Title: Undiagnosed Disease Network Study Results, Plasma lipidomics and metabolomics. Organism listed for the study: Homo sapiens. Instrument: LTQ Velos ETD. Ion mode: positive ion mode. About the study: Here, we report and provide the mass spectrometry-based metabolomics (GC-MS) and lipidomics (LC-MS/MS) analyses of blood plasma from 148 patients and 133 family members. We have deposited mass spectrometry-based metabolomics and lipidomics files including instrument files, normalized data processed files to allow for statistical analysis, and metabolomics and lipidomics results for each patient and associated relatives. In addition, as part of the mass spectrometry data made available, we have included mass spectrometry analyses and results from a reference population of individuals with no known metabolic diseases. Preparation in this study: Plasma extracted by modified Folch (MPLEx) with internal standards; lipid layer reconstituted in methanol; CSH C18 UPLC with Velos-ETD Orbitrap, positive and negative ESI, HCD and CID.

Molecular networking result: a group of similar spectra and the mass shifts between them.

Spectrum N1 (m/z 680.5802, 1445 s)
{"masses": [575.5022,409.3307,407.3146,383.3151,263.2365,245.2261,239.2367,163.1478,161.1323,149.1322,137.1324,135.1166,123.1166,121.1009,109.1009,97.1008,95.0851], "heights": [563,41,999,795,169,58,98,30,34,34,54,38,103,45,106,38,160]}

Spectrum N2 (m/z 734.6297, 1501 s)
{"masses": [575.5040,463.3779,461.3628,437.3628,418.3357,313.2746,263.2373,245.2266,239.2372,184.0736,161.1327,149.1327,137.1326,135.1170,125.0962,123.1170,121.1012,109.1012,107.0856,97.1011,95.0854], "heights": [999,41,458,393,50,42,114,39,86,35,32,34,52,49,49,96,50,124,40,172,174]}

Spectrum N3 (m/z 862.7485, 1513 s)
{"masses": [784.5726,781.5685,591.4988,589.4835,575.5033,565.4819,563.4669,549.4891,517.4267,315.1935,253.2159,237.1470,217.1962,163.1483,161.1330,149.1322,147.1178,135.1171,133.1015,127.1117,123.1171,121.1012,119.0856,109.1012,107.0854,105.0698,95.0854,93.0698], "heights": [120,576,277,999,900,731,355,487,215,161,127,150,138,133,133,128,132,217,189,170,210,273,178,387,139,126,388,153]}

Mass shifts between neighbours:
N2 vs N1: delta m/z 54.0495, +C4H6
N3 vs N2: delta m/z 128.1188, +C8H16O

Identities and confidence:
N2: [M+NH4]+ of TG 42:3, C45H80O6 (rule-based lipid annotation).
N1: Likely formula C41H74O6 ([M+NH4]+, ion C41H78NO6+). Class: Glycerolipids.
N3: Peaks explained: 589.4835 C37H65O5+, 575.5033 C37H67O4+, 565.4819 C35H65O5+, 549.4891 C35H65O4+, 109.1012 C8H13+, 95.0854 C7H11+. Ion formula probably C53H100NO7+.
